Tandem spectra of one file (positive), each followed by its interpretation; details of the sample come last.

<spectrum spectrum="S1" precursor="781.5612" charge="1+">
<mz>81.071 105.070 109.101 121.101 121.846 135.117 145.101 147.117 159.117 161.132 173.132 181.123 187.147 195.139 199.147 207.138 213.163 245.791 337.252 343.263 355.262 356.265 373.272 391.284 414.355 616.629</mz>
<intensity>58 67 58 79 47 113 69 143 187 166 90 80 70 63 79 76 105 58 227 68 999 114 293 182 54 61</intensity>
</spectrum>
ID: Composition C48H77O8+; not identified further. Class: Steroids and steroid derivatives. Retention time: 4.7 min.
Possible structures for C24H38O4 [2M+H]+ (probability): CC(CCC(=O)O)C1CCC2C3CC(=O)C4CC(O)CCC4(C)C3CCC12C: 0.30; 3beta,7beta-Dihydroxychol-5-en-24-oic Acid, CC(CCC(=O)O)C1CCC2C3C(O)C=C4CC(O)CCC4(C)C3CCC12C: 0.07; other: 0.63
Assigned peaks: 391.284 C24H39O4+; 355.262 C24H35O2+; 343.263 C23H35O2+; 337.252 C24H33O+; 207.138 C13H19O2+; 199.147 C15H19+; 195.139 C12H19O2+; 187.147 C14H19+; 181.123 C11H17O2+; 173.132 C13H17+; 161.132 C12H17+; 159.117 C12H15+; 147.117 C11H15+; 145.101 C11H13+; 135.117 C10H15+; 121.101 C9H13+; 109.101 C8H13+; 105.070 C8H9+; 81.071 C6H9+

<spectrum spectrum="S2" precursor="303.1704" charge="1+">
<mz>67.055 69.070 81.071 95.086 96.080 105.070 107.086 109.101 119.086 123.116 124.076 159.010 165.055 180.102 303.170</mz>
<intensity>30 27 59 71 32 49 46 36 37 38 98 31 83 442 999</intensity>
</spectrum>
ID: Tentative composition C17H23N2O3+. Retention time: 4.8 min.
Assigned peaks: 303.170 C17H23N2O3+ precursor; 180.102 C10H14NO2+ loss of C7H9NO; 165.055 C9H9O3+ loss of C8H14N2; 124.076 C7H10NO+ loss of C10H13NO2; 123.116 C9H15+ loss of C8H8N2O3; 119.086 C9H11+ loss of C8H12N2O3; 109.101 C8H13+ loss of C9H10N2O3; 107.086 C8H11+ loss of C9H12N2O3; 105.070 C8H9+ loss of C9H14N2O3; 96.080 C6H10N+; 95.086 C7H11+; 81.071 C6H9+; 69.070 C5H9+; 67.055 C5H7+

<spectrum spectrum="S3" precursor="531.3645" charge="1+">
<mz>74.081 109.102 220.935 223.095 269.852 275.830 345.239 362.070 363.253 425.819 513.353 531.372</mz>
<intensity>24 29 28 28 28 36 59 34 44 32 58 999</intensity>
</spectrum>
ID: Unassigned. Retention time: 4.7 min.

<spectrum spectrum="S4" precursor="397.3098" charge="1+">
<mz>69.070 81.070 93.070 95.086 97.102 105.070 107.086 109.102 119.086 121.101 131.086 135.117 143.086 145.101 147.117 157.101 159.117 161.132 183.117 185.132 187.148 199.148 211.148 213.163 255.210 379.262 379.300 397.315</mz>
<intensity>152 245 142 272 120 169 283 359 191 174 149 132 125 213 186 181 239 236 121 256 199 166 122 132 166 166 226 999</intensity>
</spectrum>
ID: Not annotated. Retention time: 4.7 min.

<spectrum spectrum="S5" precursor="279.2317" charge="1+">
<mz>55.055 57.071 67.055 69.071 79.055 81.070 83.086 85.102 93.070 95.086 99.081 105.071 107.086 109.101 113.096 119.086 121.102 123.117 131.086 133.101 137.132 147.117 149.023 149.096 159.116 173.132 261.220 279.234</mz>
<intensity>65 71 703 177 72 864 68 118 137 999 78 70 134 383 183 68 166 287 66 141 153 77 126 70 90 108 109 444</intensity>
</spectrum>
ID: Composition C18H31O2+; not identified further. Class: Fatty Acyls. Retention time: 4.6 min.
Assigned peaks: 279.234 C18H31O2+ precursor; 149.096 C10H13O+ loss of C8H18O; 147.117 C11H15+ loss of C7H16O2; 137.132 C10H17+ loss of C8H14O2; 133.101 C10H13+ loss of C8H18O2; 131.086 C10H11+ loss of C8H20O2; 123.117 C9H15+ loss of C9H16O2; 121.102 C9H13+ loss of C9H18O2; 119.086 C9H11+ loss of C9H20O2; 113.096 C7H13O+ loss of C11H18O; 109.101 C8H13+ loss of C10H18O2; 107.086 C8H11+ loss of C10H20O2; 105.071 C8H9+ loss of C10H22O2; 99.081 C6H11O+ loss of C12H20O; 95.086 C7H11+ loss of C11H20O2; 93.070 C7H9+ loss of C11H22O2; 85.102 C6H13+ loss of C12H18O2; 83.086 C6H11+ loss of C12H20O2; 81.070 C6H9+ loss of C12H22O2; 79.055 C6H7+; 69.071 C5H9+; 67.055 C5H7+; 57.071 C4H9+; 55.055 C4H7+

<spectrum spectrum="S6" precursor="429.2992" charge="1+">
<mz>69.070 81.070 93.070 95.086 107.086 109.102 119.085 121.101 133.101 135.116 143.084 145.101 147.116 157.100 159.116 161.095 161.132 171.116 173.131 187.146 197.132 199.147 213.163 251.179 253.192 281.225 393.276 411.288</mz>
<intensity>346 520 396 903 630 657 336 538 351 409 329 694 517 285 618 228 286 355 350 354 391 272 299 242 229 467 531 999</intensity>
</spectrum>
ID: Composition C27H41O4+; not identified further. Retention time: 4.9 min.
Assigned peaks: 411.288 C27H39O3+ loss of H2O; 213.163 C16H21+; 199.147 C15H19+; 197.132 C15H17+; 161.132 C12H17+; 161.095 C11H13O+; 159.116 C12H15+; 145.101 C11H13+; 135.116 C10H15+; 133.101 C10H13+; 121.101 C9H13+; 119.085 C9H11+; 109.102 C8H13+; 107.086 C8H11+; 95.086 C7H11+; 93.070 C7H9+; 81.070 C6H9+; 69.070 C5H9+

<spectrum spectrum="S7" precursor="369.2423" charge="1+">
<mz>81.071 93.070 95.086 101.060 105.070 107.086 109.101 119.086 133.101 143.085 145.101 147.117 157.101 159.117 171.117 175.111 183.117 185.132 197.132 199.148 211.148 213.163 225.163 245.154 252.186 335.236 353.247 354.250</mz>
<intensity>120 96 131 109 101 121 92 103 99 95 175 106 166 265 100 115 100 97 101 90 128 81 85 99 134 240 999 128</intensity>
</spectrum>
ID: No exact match. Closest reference: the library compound, CC(C=CC(=O)O)C1CCC2C3C(=O)CC4CC(O)CCC4(C)C3CCC12C ([M+H-H2O]+ 371.2581), shifted by -2.0157 (-H2). Ion formula C24H33O3+. The link is tentative. Retention time: 4.8 min.
Assigned peaks: 245.154 C16H21O2+ loss of C8H12O; 225.163 C17H21+ loss of C7H12O3; 213.163 C16H21+ loss of C8H12O3; 211.148 C16H19+ loss of C8H14O3; 199.148 C15H19+ loss of C9H14O3; 197.132 C15H17+ loss of C9H16O3; 185.132 C14H17+ loss of C10H16O3; 183.117 C14H15+ loss of C10H18O3; 175.111 C12H15O+ loss of C12H18O2; 171.117 C13H15+ loss of C11H18O3; 159.117 C12H15+; 157.101 C12H13+; 147.117 C11H15+; 145.101 C11H13+; 143.085 C11H11+; 133.101 C10H13+; 119.086 C9H11+; 109.101 C8H13+; 107.086 C8H11+; 105.070 C8H9+

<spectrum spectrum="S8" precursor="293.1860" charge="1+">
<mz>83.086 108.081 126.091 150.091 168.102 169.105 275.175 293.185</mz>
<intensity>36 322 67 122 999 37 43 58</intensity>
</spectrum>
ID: Composition C16H25N2O3+; not identified further. Retention time: 4.9 min.
Assigned peaks: 293.185 C16H25N2O3+ precursor; 168.102 C9H14NO2+ loss of C7H11NO; 150.091 C9H12NO+ loss of C7H13NO2; 126.091 C7H12NO+ loss of C9H13NO2; 108.081 C7H10N+ loss of C9H15NO3

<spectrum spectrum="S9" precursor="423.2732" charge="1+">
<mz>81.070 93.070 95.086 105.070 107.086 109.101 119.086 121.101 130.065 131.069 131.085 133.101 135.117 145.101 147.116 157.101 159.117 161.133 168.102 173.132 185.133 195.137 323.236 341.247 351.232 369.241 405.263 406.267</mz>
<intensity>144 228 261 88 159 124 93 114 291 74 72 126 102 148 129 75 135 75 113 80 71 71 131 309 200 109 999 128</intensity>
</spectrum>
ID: C24H39O6+; most likely C24H38O6 as [M+H]+. No structure assigned. Retention time: 4.9 min.
Assigned peaks: 405.263 C24H37O5+ loss of H2O; 351.232 C24H31O2+ loss of H8O4; 341.247 C23H33O2+ loss of CH6O4; 323.236 C23H31O+ loss of CH8O5; 195.137 C12H19O2+; 185.133 C14H17+; 173.132 C13H17+; 161.133 C12H17+; 159.117 C12H15+; 157.101 C12H13+; 147.116 C11H15+; 145.101 C11H13+; 135.117 C10H15+; 133.101 C10H13+; 131.085 C10H11+; 121.101 C9H13+; 119.086 C9H11+; 109.101 C8H13+; 107.086 C8H11+; 105.070 C8H9+; 95.086 C7H11+; 93.070 C7H9+; 81.070 C6H9+

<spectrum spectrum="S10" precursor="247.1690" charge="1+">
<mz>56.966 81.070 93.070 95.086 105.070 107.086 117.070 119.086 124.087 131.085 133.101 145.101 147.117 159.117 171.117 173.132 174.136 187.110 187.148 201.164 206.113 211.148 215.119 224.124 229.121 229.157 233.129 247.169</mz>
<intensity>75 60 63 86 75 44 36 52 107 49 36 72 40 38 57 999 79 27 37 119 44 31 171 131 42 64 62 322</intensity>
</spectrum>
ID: Composition C16H23O2+; not identified further. Retention time: 4.6 min.
Assigned peaks: 247.169 C16H23O2+ precursor; 201.164 C15H21+ loss of CH2O2; 173.132 C13H17+ loss of C3H6O2; 171.117 C13H15+ loss of C3H8O2; 145.101 C11H13+ loss of C5H10O2; 131.085 C10H11+ loss of C6H12O2; 119.086 C9H11+ loss of C7H12O2; 107.086 C8H11+ loss of C8H12O2; 105.070 C8H9+ loss of C8H14O2; 95.086 C7H11+ loss of C9H12O2; 93.070 C7H9+ loss of C9H14O2; 81.070 C6H9+ loss of C10H14O2

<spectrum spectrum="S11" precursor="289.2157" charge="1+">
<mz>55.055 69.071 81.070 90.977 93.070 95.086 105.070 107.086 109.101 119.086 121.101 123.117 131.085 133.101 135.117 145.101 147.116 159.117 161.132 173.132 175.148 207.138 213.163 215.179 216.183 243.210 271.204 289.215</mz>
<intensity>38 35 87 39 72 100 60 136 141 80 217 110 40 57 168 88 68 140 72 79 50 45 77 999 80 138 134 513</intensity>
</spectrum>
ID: Composition C19H29O2+; not identified further. Retention time: 4.8 min.
Assigned peaks: 289.215 C19H29O2+ precursor; 215.179 C16H23+ loss of C3H6O2; 213.163 C16H21+ loss of C3H8O2; 207.138 C13H19O2+ loss of C6H10; 175.148 C13H19+ loss of C6H10O2; 173.132 C13H17+ loss of C6H12O2; 161.132 C12H17+ loss of C7H12O2; 159.117 C12H15+ loss of C7H14O2; 147.116 C11H15+ loss of C8H14O2; 145.101 C11H13+ loss of C8H16O2; 135.117 C10H15+ loss of C9H14O2; 133.101 C10H13+ loss of C9H16O2; 131.085 C10H11+ loss of C9H18O2; 123.117 C9H15+ loss of C10H14O2; 121.101 C9H13+ loss of C10H16O2; 119.086 C9H11+ loss of C10H18O2; 109.101 C8H13+ loss of C11H16O2; 107.086 C8H11+ loss of C11H18O2; 105.070 C8H9+ loss of C11H20O2; 95.086 C7H11+ loss of C12H18O2; 93.070 C7H9+ loss of C12H20O2; 81.070 C6H9+

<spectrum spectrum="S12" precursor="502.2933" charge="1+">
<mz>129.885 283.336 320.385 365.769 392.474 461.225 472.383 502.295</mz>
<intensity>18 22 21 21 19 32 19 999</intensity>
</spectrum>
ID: No confident match or formula. Retention time: 4.8 min.

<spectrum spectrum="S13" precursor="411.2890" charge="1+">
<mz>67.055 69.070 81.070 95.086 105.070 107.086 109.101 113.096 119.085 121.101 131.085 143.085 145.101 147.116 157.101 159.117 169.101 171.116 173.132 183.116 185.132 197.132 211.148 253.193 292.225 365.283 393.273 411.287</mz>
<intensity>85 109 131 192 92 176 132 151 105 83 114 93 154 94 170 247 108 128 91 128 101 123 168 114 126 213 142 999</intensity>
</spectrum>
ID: No confident match or formula. Retention time: 4.6 min.

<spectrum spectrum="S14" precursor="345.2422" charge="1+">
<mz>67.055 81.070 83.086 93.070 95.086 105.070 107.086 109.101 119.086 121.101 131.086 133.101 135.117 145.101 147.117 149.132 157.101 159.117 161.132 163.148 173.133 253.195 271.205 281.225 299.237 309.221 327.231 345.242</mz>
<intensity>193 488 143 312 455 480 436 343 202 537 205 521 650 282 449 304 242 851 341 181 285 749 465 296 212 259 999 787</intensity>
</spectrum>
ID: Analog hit: Deoxycholic acid | CC(CCC(=O)O)C1CCC2C3CCC4CC(O)CCC4(C)C3CC(O)C12C | [M+H-H2O]+ | delta -30.0470 | -C2H6. Ion formula C22H33O3+. The link is tentative. Retention time: 4.7 min.
Assigned peaks: 345.242 C22H33O3+ precursor; 327.231 C22H31O2+ loss of H2O; 309.221 C22H29O+ loss of 2 H2O; 173.133 C13H17+ loss of C9H16O3; 163.148 C12H19+ loss of C10H14O3; 161.132 C12H17+ loss of C10H16O3; 159.117 C12H15+ loss of C10H18O3; 157.101 C12H13+ loss of C10H20O3; 149.132 C11H17+ loss of C11H16O3; 147.117 C11H15+ loss of C11H18O3; 145.101 C11H13+; 135.117 C10H15+; 133.101 C10H13+; 131.086 C10H11+; 121.101 C9H13+; 119.086 C9H11+; 109.101 C8H13+; 107.086 C8H11+; 105.070 C8H9+; 95.086 C7H11+; 93.070 C7H9+; 83.086 C6H11+; 81.070 C6H9+; 67.055 C5H7+

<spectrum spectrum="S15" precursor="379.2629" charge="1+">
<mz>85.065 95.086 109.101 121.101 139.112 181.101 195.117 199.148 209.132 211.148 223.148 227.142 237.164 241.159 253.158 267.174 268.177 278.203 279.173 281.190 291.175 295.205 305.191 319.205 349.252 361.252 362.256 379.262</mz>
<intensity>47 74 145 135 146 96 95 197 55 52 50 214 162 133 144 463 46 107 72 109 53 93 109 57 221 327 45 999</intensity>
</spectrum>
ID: Precursor ion composition C26H35O2+; no structure assigned. Retention time: 4.6 min.
Assigned peaks: 379.262 C26H35O2+ precursor; 361.252 C26H33O+ loss of H2O; 349.252 C25H33O+ loss of CH2O; 305.191 C22H25O+ loss of C4H10O; 295.205 C21H27O+ loss of C5H8O; 291.175 C21H23O+ loss of C5H12O; 281.190 C20H25O+ loss of C6H10O; 278.203 C21H26+•; 267.174 C19H23O+ loss of C7H12O; 253.158 C18H21O+ loss of C8H14O; 241.159 C17H21O+ loss of C9H14O; 237.164 C18H21+ loss of C8H14O2; 227.142 C16H19O+ loss of C10H16O; 223.148 C17H19+ loss of C9H16O2; 211.148 C16H19+ loss of C10H16O2; 209.132 C16H17+ loss of C10H18O2; 199.148 C15H19+ loss of C11H16O2; 195.117 C15H15+ loss of C11H20O2; 181.101 C14H13+ loss of C12H22O2; 139.112 C9H15O+; 121.101 C9H13+; 109.101 C8H13+; 95.086 C7H11+; 85.065 C5H9O+

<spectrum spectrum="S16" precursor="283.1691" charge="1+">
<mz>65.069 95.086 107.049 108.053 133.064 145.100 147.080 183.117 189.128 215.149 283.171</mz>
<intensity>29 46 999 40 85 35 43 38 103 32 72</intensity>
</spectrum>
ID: Composition C19H23O2+; not identified further. Retention time: 4.7 min.
Possible structures for C19H24O3 [M+H-H2O]+ (probability): Centrolobol, Oc1ccc(CCCCC(O)CCc2ccc(O)cc2)cc1: 0.10; other: 0.90
Assigned peaks: 283.171 C19H23O2+ precursor; 189.128 C13H17O+ loss of C6H6O; 147.080 C10H11O+ loss of C9H12O; 133.064 C9H9O+ loss of C10H14O; 107.049 C7H7O+ loss of C12H16O; 95.086 C7H11+ loss of C12H12O2

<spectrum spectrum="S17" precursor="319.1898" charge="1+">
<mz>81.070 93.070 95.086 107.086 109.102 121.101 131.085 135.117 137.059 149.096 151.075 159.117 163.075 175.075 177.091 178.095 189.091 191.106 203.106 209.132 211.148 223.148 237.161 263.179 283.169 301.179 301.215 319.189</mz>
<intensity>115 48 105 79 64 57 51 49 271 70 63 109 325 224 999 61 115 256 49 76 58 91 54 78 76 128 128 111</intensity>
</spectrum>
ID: C19H27O4+; most likely C19H26O4 as [M+H]+. No structure assigned. Retention time: 4.8 min.
Assigned peaks: 319.189 C19H27O4+ precursor; 283.169 C19H23O2+ loss of 2 H2O; 223.148 C17H19+ loss of C2H8O4; 211.148 C16H19+ loss of C3H8O4; 209.132 C16H17+ loss of C3H10O4; 203.106 C13H15O2+ loss of C6H12O2; 191.106 C12H15O2+ loss of C7H12O2; 189.091 C12H13O2+ loss of C7H14O2; 177.091 C11H13O2+ loss of C8H14O2; 175.075 C11H11O2+ loss of C8H16O2; 163.075 C10H11O2+ loss of C9H16O2; 159.117 C12H15+ loss of C7H12O4; 151.075 C9H11O2+ loss of C10H16O2; 149.096 C10H13O+ loss of C9H14O3; 137.059 C8H9O2+ loss of C11H18O2; 135.117 C10H15+ loss of C9H12O4; 131.085 C10H11+ loss of C9H16O4; 121.101 C9H13+ loss of C10H14O4; 109.102 C8H13+; 107.086 C8H11+; 95.086 C7H11+; 93.070 C7H9+; 81.070 C6H9+

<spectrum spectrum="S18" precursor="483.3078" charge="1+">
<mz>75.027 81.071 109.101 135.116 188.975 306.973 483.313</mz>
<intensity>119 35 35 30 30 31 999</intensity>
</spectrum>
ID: Unassigned. Retention time: 4.7 min.

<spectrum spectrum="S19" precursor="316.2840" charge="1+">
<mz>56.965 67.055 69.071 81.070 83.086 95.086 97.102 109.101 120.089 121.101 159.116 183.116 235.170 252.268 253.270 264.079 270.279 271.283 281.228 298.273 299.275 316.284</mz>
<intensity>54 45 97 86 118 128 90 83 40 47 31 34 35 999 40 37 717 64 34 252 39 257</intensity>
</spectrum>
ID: C18H38NO3+; most likely C18H37NO3 as [M+H]+. No structure assigned. Retention time: 4.8 min.
Possible structures for C18H37NO3 [M+H]+ (probability): 2-amino-3-hydroxyoctadecanoic acid, CCCCCCCCCCCCCCCC(O)C(N)C(=O)O: 0.30; 2-amino-18-hydroxyoctadecanoic acid, NC(CCCCCCCCCCCCCCCCO)C(=O)O: 0.11; 2-amino-12-hydroxyoctadecanoic acid, CCCCCCC(O)CCCCCCCCCC(N)C(=O)O: 0.06; other: 0.53
Assigned peaks: 316.284 C18H38NO3+ precursor; 270.279 C17H36NO+ loss of CH2O2; 252.268 C17H34N+ loss of CH2O2 + H2O; 121.101 C9H13+ loss of C9H25NO3; 109.101 C8H13+; 97.102 C7H13+; 95.086 C7H11+; 83.086 C6H11+; 81.070 C6H9+; 69.071 C5H9+; 67.055 C5H7+

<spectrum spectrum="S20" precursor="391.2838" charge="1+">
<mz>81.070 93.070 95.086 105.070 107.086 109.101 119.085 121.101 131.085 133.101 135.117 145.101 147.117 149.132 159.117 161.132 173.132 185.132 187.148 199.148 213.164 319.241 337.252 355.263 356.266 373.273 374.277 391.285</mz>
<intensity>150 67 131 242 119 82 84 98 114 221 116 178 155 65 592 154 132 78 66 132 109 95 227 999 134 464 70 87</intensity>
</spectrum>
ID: C24H39O4+; most likely C24H38O4 as [M+H]+. No structure assigned. Class: Steroids and steroid derivatives. Retention time: 4.7 min.
Possible structures for C24H38O4 [M+H]+ (probability): CC(CCC(=O)O)C1CCC2C3CC(=O)C4CC(O)CCC4(C)C3CCC12C: 0.09; 3beta,7beta-Dihydroxychol-5-en-24-oic Acid, CC(CCC(=O)O)C1CCC2C3C(O)C=C4CC(O)CCC4(C)C3CCC12C: 0.05; other: 0.86
Assigned peaks: 391.285 C24H39O4+ precursor; 373.273 C24H37O3+ loss of H2O; 355.263 C24H35O2+ loss of 2 H2O; 337.252 C24H33O+ loss of 3 H2O; 319.241 C24H31+ loss of H8O4; 213.164 C16H21+ loss of C8H18O4; 199.148 C15H19+ loss of C9H20O4; 187.148 C14H19+; 185.132 C14H17+; 173.132 C13H17+; 161.132 C12H17+; 159.117 C12H15+; 149.132 C11H17+; 147.117 C11H15+; 145.101 C11H13+; 135.117 C10H15+; 133.101 C10H13+; 131.085 C10H11+; 121.101 C9H13+; 119.085 C9H11+; 109.101 C8H13+; 107.086 C8H11+; 105.070 C8H9+; 95.086 C7H11+; 93.070 C7H9+; 81.070 C6H9+

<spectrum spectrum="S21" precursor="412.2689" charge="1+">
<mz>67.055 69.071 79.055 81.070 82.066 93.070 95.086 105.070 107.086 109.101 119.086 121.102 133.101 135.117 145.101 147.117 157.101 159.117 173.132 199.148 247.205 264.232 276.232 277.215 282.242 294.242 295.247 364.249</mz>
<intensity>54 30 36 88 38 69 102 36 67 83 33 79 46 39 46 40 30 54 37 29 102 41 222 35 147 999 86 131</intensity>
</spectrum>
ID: Composition C22H38NO6+; not identified further. Retention time: 4.8 min.
Assigned peaks: 364.249 C21H34NO4+ loss of CH4O2; 294.242 C18H32NO2+ loss of C4H6O4; 282.242 C17H32NO2+ loss of C5H6O4; 276.232 C18H30NO+ loss of C4H8O5; 264.232 C17H30NO+ loss of C5H8O5; 247.205 C17H27O+ loss of C5H11NO5; 159.117 C12H15+; 145.101 C11H13+; 133.101 C10H13+; 121.102 C9H13+; 109.101 C8H13+; 107.086 C8H11+; 95.086 C7H11+; 93.070 C7H9+; 81.070 C6H9+; 67.055 C5H7+

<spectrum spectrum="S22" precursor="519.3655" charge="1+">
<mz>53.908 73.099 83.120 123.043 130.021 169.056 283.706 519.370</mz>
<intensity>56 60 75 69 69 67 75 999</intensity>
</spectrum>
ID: Unknown. Retention time: 4.8 min.

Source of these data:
Source: Rattus norvegicus
MS platform: Q Exactive
This injection: material: feces; sleep: ad libitum; latitude and longitude as deposited: 42.06 N, 87.67 W; treatment: control diet; extract: methanol-water methanol-water (1:1); time: time point 3; method: C18 reverse phase, positive mode, Q Exactive; strain: Sprague Dawley
Data set: ONR Primary - Stool and Plasma
